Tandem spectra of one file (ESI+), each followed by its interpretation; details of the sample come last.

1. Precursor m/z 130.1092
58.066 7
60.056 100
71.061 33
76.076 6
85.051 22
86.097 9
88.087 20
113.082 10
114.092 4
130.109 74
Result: Composition C4H12N5+; not identified further. Estimated probability 1.00. It comes off at 25 s.
Peak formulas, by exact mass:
m/z 71.061 C3H7N2+ loss of CH5N3
m/z 88.087 C3H10N3+ loss of CH2N2
m/z 113.082 C4H9N4+ loss of NH3
m/z 130.109 C4H12N5+ (precursor)

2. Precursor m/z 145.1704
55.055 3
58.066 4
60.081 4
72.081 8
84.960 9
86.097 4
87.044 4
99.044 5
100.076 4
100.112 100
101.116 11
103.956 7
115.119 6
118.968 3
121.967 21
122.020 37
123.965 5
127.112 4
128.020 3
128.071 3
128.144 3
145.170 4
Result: Likely formula C8H20N2 ([M+H]+, ion C8H21N2+). Estimated probability 0.92. It comes off at 142 s.
Peak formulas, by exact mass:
m/z 72.081 C4H10N+ loss of C4H11N
m/z 100.112 C6H14N+ loss of C2H7N
m/z 145.170 C8H21N2+ (precursor)

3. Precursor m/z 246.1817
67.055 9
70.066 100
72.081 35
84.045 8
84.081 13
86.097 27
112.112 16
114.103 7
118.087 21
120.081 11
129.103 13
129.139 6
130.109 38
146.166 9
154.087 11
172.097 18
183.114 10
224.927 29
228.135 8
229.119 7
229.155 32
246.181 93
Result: Likely formula C11H23N3O3 ([M+H]+, ion C11H24N3O3+). Estimated probability 0.94. It comes off at 25 s.
Chance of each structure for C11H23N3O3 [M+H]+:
N8-succinylspermidine, NCCCNCCCCNC(=O)CCC(=O)O: 0.36
something else: 0.64
Peak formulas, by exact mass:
m/z 67.055 C5H7+ loss of C6H17N3O3
m/z 70.066 C4H8N+ loss of C7H16N2O3
m/z 72.081 C4H10N+ loss of C7H14N2O3
m/z 84.045 C4H6NO+ loss of C7H18N2O2
m/z 84.081 C5H10N+ loss of C6H14N2O3
m/z 86.097 C5H12N+ loss of C6H12N2O3
m/z 112.112 C7H14N+ loss of C4H10N2O3
m/z 114.103 C5H12N3+ loss of C6H12O3
m/z 118.087 C5H12NO2+ loss of C6H12N2O
m/z 120.081 C8H10N+ loss of C3H14N2O3
m/z 129.103 C6H13N2O+ loss of C5H11NO2
m/z 129.139 C7H17N2+ loss of C4H7NO3
m/z 146.166 C7H20N3+ loss of C4H4O3
m/z 154.087 C8H12NO2+ loss of C3H12N2O
m/z 172.097 C8H14NO3+ loss of C3H10N2
m/z 183.114 C9H15N2O2+ loss of C2H9NO
m/z 229.155 C11H21N2O3+ loss of NH3
m/z 246.181 C11H24N3O3+ (precursor)

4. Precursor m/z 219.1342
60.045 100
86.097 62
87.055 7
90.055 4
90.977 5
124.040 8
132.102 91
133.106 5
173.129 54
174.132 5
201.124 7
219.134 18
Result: Serylleucine, C9H18N2O4, [M+H]+, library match (level 2). SMILES C(CC(C)C)(NC(=O)C(N)CO)C(=O)O A positional isomer or stereoisomer could give the same spectrum. It comes off at 32 s.
Peak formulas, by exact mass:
m/z 60.045 C2H6NO+ loss of C7H13NO3
m/z 86.097 C5H12N+ loss of C4H7NO4
m/z 87.055 C3H7N2O+ loss of C6H12O3
m/z 90.055 C3H8NO2+ loss of C6H11NO2
m/z 132.102 C6H14NO2+ loss of C3H5NO2
m/z 173.129 C8H17N2O2+ loss of CH2O2
m/z 201.124 C9H17N2O3+ loss of H2O
m/z 219.134 C9H19N2O4+ (precursor)

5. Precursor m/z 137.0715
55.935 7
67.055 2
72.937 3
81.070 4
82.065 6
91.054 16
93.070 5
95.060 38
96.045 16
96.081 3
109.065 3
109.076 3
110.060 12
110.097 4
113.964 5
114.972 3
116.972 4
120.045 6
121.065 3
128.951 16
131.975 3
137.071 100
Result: Composition C7H9N2O+; not identified further. Estimated probability 0.91. It comes off at 116 s.
Peak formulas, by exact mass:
m/z 67.055 C5H7+ loss of C2H2N2O
m/z 81.070 C6H9+ loss of CN2O
m/z 82.065 C5H8N+ loss of C2HNO
m/z 95.060 C5H7N2+ loss of C2H2O
m/z 96.045 C5H6NO+ loss of C2H3N
m/z 109.076 C6H9N2+ loss of CO
m/z 110.060 C6H8NO+ loss of HCN
m/z 120.045 C7H6NO+ loss of NH3
m/z 137.071 C7H9N2O+ (precursor)

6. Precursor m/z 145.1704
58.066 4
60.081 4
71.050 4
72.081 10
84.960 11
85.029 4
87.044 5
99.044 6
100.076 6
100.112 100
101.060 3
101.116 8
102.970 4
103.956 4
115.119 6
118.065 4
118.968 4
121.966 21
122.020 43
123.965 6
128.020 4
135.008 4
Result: Likely formula C8H20N2 ([M+H]+, ion C8H21N2+). Estimated probability 0.93. It comes off at 131 s.
Peak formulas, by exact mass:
m/z 60.081 C3H10N+ loss of C5H11N
m/z 72.081 C4H10N+ loss of C4H11N
m/z 100.112 C6H14N+ loss of C2H7N

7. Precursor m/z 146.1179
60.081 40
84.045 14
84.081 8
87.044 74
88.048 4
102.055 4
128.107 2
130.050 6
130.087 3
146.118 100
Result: Composition C7H16NO2+; not identified further. Estimated probability 1.00. It comes off at 15 s.
Peak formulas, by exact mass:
m/z 60.081 C3H10N+ loss of C4H6O2
m/z 84.045 C4H6NO+ loss of C3H10O
m/z 84.081 C5H10N+ loss of C2H6O2
m/z 87.044 C4H7O2+ loss of C3H9N
m/z 102.055 C4H8NO2+ loss of C3H8
m/z 146.118 C7H16NO2+ (precursor)

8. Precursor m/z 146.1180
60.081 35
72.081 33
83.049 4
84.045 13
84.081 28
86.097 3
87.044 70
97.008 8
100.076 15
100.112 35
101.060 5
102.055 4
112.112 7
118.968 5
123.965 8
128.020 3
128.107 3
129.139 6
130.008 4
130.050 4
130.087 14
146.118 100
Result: Composition C7H16NO2+; not identified further. Estimated probability 1.00. It comes off at 36 s.
Peak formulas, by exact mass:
m/z 60.081 C3H10N+ loss of C4H6O2
m/z 72.081 C4H10N+ loss of C3H6O2
m/z 83.049 C5H7O+ loss of C2H9NO
m/z 84.045 C4H6NO+ loss of C3H10O
m/z 84.081 C5H10N+ loss of C2H6O2
m/z 86.097 C5H12N+ loss of C2H4O2
m/z 87.044 C4H7O2+ loss of C3H9N
m/z 100.076 C5H10NO+ loss of C2H6O
m/z 100.112 C6H14N+ loss of CH2O2
m/z 101.060 C5H9O2+ loss of C2H7N
m/z 102.055 C4H8NO2+ loss of C3H8
m/z 128.107 C7H14NO+ loss of H2O
m/z 130.087 C6H12NO2+ loss of CH4
m/z 146.118 C7H16NO2+ (precursor)

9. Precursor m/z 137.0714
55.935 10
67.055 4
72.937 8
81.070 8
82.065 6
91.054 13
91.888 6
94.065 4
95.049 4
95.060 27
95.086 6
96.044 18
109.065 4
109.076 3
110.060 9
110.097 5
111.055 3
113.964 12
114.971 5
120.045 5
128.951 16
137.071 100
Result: Composition C7H9N2O+; not identified further. Estimated probability 0.91. It comes off at 127 s.
Peak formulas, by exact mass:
m/z 67.055 C5H7+ loss of C2H2N2O
m/z 81.070 C6H9+ loss of CN2O
m/z 82.065 C5H8N+ loss of C2HNO
m/z 94.065 C6H8N+ loss of HNCO
m/z 95.049 C6H7O+ loss of CH2N2
m/z 95.060 C5H7N2+ loss of C2H2O
m/z 96.044 C5H6NO+ loss of C2H3N
m/z 109.076 C6H9N2+ loss of CO
m/z 110.060 C6H8NO+ loss of HCN
m/z 111.055 C5H7N2O+ loss of C2H2
m/z 120.045 C7H6NO+ loss of NH3
m/z 137.071 C7H9N2O+ (precursor)

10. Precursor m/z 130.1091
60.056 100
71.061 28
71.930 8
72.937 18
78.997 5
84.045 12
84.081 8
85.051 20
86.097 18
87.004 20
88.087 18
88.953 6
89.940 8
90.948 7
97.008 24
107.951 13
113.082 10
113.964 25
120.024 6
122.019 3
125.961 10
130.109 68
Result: Likely formula C4H11N5 ([M+H]+, ion C4H12N5+). Estimated probability 0.99. It comes off at 67 s.
Peak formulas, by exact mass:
m/z 71.061 C3H7N2+ loss of CH5N3
m/z 88.087 C3H10N3+ loss of CH2N2
m/z 113.082 C4H9N4+ loss of NH3
m/z 130.109 C4H12N5+ (precursor)

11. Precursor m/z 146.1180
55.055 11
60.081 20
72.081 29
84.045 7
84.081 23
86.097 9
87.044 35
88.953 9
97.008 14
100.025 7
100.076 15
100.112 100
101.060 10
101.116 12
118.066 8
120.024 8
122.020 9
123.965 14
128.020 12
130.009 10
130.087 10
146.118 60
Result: Composition C7H16NO2+; not identified further. Estimated probability 0.99. It comes off at 68 s.
Peak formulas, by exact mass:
m/z 55.055 C4H7+ loss of C3H9NO2
m/z 60.081 C3H10N+ loss of C4H6O2
m/z 72.081 C4H10N+ loss of C3H6O2
m/z 84.045 C4H6NO+ loss of C3H10O
m/z 84.081 C5H10N+ loss of C2H6O2
m/z 86.097 C5H12N+ loss of C2H4O2
m/z 87.044 C4H7O2+ loss of C3H9N
m/z 100.076 C5H10NO+ loss of C2H6O
m/z 100.112 C6H14N+ loss of CH2O2
m/z 101.060 C5H9O2+ loss of C2H7N
m/z 130.087 C6H12NO2+ loss of CH4
m/z 146.118 C7H16NO2+ (precursor)

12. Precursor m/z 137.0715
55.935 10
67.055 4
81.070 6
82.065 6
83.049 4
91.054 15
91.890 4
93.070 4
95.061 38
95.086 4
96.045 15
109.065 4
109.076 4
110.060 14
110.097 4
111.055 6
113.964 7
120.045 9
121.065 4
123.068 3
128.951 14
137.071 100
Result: Composition C7H9N2O+; not identified further. Estimated probability 0.91. It comes off at 34 s.
Peak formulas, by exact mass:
m/z 67.055 C5H7+ loss of C2H2N2O
m/z 81.070 C6H9+ loss of CN2O
m/z 82.065 C5H8N+ loss of C2HNO
m/z 83.049 C5H7O+ loss of C2H2N2
m/z 95.061 C5H7N2+ loss of C2H2O
m/z 96.045 C5H6NO+ loss of C2H3N
m/z 109.076 C6H9N2+ loss of CO
m/z 110.060 C6H8NO+ loss of HCN
m/z 111.055 C5H7N2O+ loss of C2H2
m/z 120.045 C7H6NO+ loss of NH3
m/z 137.071 C7H9N2O+ (precursor)

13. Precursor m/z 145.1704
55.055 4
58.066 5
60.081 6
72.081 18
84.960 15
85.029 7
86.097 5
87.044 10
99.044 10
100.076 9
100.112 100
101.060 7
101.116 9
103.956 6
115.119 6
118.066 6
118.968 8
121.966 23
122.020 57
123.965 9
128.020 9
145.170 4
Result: Likely formula C8H20N2 ([M+H]+, ion C8H21N2+). Likely class: Organonitrogen compounds. Estimated probability 0.93. It comes off at 98 s.
Peak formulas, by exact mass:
m/z 55.055 C4H7+ loss of C4H14N2
m/z 58.066 C3H8N+ loss of C5H13N
m/z 60.081 C3H10N+ loss of C5H11N
m/z 72.081 C4H10N+ loss of C4H11N
m/z 86.097 C5H12N+ loss of C3H9N
m/z 100.112 C6H14N+ loss of C2H7N
m/z 145.170 C8H21N2+ (precursor)

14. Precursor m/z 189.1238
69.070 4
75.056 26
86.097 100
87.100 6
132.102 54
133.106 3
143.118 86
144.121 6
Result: Likely formula C8H16N2O3 ([M+H]+, ion C8H17N2O3+). Estimated probability 0.97. It comes off at 32 s.
Chance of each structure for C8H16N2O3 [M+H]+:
Gly-Ile, CCC(C)C(NC(=O)CN)C(=O)O: 0.15
Gly-Leu, CC(C)CC(NC(=O)CN)C(=O)O: 0.12
something else: 0.73
Peak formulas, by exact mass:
m/z 75.056 C2H7N2O+ loss of C6H10O2
m/z 86.097 C5H12N+ loss of C3H5NO3
m/z 132.102 C6H14NO2+ loss of C2H3NO
m/z 143.118 C7H15N2O+ loss of CH2O2

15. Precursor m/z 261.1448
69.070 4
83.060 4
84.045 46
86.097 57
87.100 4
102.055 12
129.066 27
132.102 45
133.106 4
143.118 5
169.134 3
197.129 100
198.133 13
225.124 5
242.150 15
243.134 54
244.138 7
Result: Likely formula C11H20N2O5 ([M+H]+, ion C11H21N2O5+). Estimated probability 0.99. It comes off at 34 s.
Chance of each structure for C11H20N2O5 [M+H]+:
glutamylisoleucine, CCC(C)C(NC(=O)C(N)CCC(=O)O)C(=O)O: 0.43
Glu-Leu, CC(C)CC(NC(=O)C(N)CCC(=O)O)C(=O)O: 0.03
gamma-Glu-Ile, CCC(C)C(NC(=O)CCC(N)C(=O)O)C(=O)O: 0.03
something else: 0.51
Peak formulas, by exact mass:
m/z 83.060 C4H7N2+ loss of C7H14O5
m/z 84.045 C4H6NO+ loss of C7H15NO4
m/z 86.097 C5H12N+ loss of C6H9NO5
m/z 102.055 C4H8NO2+ loss of C7H13NO3
m/z 129.066 C5H9N2O2+ loss of C6H12O3
m/z 132.102 C6H14NO2+ loss of C5H7NO3
m/z 143.118 C7H15N2O+ loss of C4H6O4
m/z 197.129 C10H17N2O2+ loss of CH2O2 + H2O
m/z 225.124 C11H17N2O3+ loss of 2 H2O
m/z 243.134 C11H19N2O4+ loss of H2O

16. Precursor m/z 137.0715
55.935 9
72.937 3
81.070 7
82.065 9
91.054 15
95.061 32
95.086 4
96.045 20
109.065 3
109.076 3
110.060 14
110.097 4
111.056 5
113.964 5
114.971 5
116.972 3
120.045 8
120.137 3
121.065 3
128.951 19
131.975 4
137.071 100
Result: Composition C7H9N2O+; not identified further. Estimated probability 0.91. It comes off at 96 s.
Peak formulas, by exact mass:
m/z 81.070 C6H9+ loss of CN2O
m/z 82.065 C5H8N+ loss of C2HNO
m/z 95.061 C5H7N2+ loss of C2H2O
m/z 96.045 C5H6NO+ loss of C2H3N
m/z 109.076 C6H9N2+ loss of CO
m/z 110.060 C6H8NO+ loss of HCN
m/z 111.056 C5H7N2O+ loss of C2H2
m/z 120.045 C7H6NO+ loss of NH3
m/z 137.071 C7H9N2O+ (precursor)

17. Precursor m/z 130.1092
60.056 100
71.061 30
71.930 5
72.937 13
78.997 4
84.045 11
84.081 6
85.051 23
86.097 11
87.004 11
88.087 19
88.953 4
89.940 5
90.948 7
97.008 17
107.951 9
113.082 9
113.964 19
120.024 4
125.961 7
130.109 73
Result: Likely formula C4H11N5 ([M+H]+, ion C4H12N5+). Estimated probability 0.96. It comes off at 57 s.
Peak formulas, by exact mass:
m/z 71.061 C3H7N2+ loss of CH5N3
m/z 88.087 C3H10N3+ loss of CH2N2
m/z 113.082 C4H9N4+ loss of NH3
m/z 130.109 C4H12N5+ (precursor)

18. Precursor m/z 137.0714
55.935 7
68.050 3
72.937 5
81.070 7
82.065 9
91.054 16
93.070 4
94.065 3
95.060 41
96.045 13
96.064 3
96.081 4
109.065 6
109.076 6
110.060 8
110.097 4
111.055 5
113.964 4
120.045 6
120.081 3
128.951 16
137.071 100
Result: Composition C7H9N2O+; not identified further. Estimated probability 0.91. It comes off at 65 s.
Peak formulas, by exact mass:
m/z 68.050 C4H6N+ loss of C3H3NO
m/z 81.070 C6H9+ loss of CN2O
m/z 82.065 C5H8N+ loss of C2HNO
m/z 94.065 C6H8N+ loss of HNCO
m/z 95.060 C5H7N2+ loss of C2H2O
m/z 96.045 C5H6NO+ loss of C2H3N
m/z 109.076 C6H9N2+ loss of CO
m/z 110.060 C6H8NO+ loss of HCN
m/z 111.055 C5H7N2O+ loss of C2H2
m/z 120.045 C7H6NO+ loss of NH3
m/z 137.071 C7H9N2O+ (precursor)

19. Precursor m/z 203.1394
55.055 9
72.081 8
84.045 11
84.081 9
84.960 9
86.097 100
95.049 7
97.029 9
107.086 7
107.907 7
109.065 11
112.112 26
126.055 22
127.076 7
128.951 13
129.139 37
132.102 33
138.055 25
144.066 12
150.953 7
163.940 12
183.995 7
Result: Likely formula C9H18N2O3 ([M+H]+, ion C9H19N2O3+). Estimated probability 0.94. It comes off at 42 s.
Chance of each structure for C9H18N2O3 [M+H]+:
Ala-Leu, CC(C)CC(NC(=O)C(C)N)C(=O)O: 0.05
Ala-Ile, CCC(C)C(NC(=O)C(C)N)C(=O)O: 0.05
something else: 0.90
Peak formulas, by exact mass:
m/z 55.055 C4H7+ loss of C5H12N2O3
m/z 72.081 C4H10N+ loss of C5H9NO3
m/z 84.045 C4H6NO+ loss of C5H13NO2
m/z 84.081 C5H10N+ loss of C4H9NO3
m/z 86.097 C5H12N+ loss of C4H7NO3
m/z 95.049 C6H7O+ loss of C3H12N2O2
m/z 97.029 C5H5O2+ loss of C4H14N2O
m/z 107.086 C8H11+ loss of CH8N2O3
m/z 109.065 C7H9O+ loss of C2H10N2O2
m/z 112.112 C7H14N+ loss of C2H5NO3
m/z 126.055 C6H8NO2+ loss of C3H11NO
m/z 127.076 C7H11O2+ loss of C2H8N2O
m/z 129.139 C7H17N2+ loss of C2H2O3
m/z 132.102 C6H14NO2+ loss of C3H5NO
m/z 144.066 C6H10NO3+ loss of C3H9N

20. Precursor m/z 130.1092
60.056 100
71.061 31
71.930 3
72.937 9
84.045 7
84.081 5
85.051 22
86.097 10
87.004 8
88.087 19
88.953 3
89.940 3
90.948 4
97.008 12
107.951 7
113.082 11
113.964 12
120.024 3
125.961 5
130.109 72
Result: Likely formula C4H11N5 ([M+H]+, ion C4H12N5+). Likely class: Organonitrogen compounds. Estimated probability 0.98. It comes off at 46 s.
Peak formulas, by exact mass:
m/z 71.061 C3H7N2+ loss of CH5N3
m/z 88.087 C3H10N3+ loss of CH2N2
m/z 113.082 C4H9N4+ loss of NH3
m/z 130.109 C4H12N5+ (precursor)

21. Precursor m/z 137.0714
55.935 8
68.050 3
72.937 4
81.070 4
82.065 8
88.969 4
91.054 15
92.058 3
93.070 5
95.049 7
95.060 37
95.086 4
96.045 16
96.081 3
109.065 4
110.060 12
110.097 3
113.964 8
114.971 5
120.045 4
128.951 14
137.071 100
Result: Composition C7H9N2O+; not identified further. Estimated probability 0.91. It comes off at 106 s.
Peak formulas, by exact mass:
m/z 68.050 C4H6N+ loss of C3H3NO
m/z 81.070 C6H9+ loss of CN2O
m/z 82.065 C5H8N+ loss of C2HNO
m/z 95.049 C6H7O+ loss of CH2N2
m/z 95.060 C5H7N2+ loss of C2H2O
m/z 96.045 C5H6NO+ loss of C2H3N
m/z 110.060 C6H8NO+ loss of HCN
m/z 120.045 C7H6NO+ loss of NH3
m/z 137.071 C7H9N2O+ (precursor)

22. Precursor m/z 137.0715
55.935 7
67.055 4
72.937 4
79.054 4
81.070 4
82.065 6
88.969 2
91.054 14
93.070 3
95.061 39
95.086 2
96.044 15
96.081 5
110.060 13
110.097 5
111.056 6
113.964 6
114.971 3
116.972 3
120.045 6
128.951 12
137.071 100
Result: Composition C7H9N2O+; not identified further. Estimated probability 0.91. It comes off at 75 s.
Peak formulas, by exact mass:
m/z 67.055 C5H7+ loss of C2H2N2O
m/z 79.054 C6H7+ loss of CH2N2O
m/z 81.070 C6H9+ loss of CN2O
m/z 82.065 C5H8N+ loss of C2HNO
m/z 95.061 C5H7N2+ loss of C2H2O
m/z 96.044 C5H6NO+ loss of C2H3N
m/z 110.060 C6H8NO+ loss of HCN
m/z 111.056 C5H7N2O+ loss of C2H2
m/z 120.045 C7H6NO+ loss of NH3
m/z 137.071 C7H9N2O+ (precursor)

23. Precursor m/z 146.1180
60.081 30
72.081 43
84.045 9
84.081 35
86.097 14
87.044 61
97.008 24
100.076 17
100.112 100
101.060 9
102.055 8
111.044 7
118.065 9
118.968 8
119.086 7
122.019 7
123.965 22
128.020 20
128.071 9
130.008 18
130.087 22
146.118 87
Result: Composition C7H16NO2+; not identified further. Estimated probability 0.99. It comes off at 57 s.
Peak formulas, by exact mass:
m/z 60.081 C3H10N+ loss of C4H6O2
m/z 72.081 C4H10N+ loss of C3H6O2
m/z 84.045 C4H6NO+ loss of C3H10O
m/z 84.081 C5H10N+ loss of C2H6O2
m/z 86.097 C5H12N+ loss of C2H4O2
m/z 87.044 C4H7O2+ loss of C3H9N
m/z 100.076 C5H10NO+ loss of C2H6O
m/z 100.112 C6H14N+ loss of CH2O2
m/z 101.060 C5H9O2+ loss of C2H7N
m/z 102.055 C4H8NO2+ loss of C3H8
m/z 130.087 C6H12NO2+ loss of CH4
m/z 146.118 C7H16NO2+ (precursor)

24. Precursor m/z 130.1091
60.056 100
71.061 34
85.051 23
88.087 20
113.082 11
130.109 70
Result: Composition C4H12N5+; not identified further. Estimated probability 1.00. It comes off at 15 s.
Peak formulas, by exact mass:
m/z 71.061 C3H7N2+ loss of CH5N3
m/z 88.087 C3H10N3+ loss of CH2N2
m/z 113.082 C4H9N4+ loss of NH3
m/z 130.109 C4H12N5+ (precursor)

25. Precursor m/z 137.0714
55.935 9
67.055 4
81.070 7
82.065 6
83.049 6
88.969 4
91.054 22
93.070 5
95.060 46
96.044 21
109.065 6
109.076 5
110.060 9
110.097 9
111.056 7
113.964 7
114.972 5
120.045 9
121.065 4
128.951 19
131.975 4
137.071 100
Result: Composition C7H9N2O+; not identified further. Estimated probability 0.91. It comes off at 44 s.
Peak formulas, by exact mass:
m/z 67.055 C5H7+ loss of C2H2N2O
m/z 81.070 C6H9+ loss of CN2O
m/z 82.065 C5H8N+ loss of C2HNO
m/z 83.049 C5H7O+ loss of C2H2N2
m/z 95.060 C5H7N2+ loss of C2H2O
m/z 96.044 C5H6NO+ loss of C2H3N
m/z 109.076 C6H9N2+ loss of CO
m/z 110.060 C6H8NO+ loss of HCN
m/z 111.056 C5H7N2O+ loss of C2H2
m/z 120.045 C7H6NO+ loss of NH3
m/z 137.071 C7H9N2O+ (precursor)

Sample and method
Sample origin: Homo sapiens
Mass spectrometer: Q Exactive
Preparation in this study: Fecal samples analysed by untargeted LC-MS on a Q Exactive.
Material: feces
Clinical group: inflammatory bowel disease
Dataset: IBD Stool Samples Metabolomics
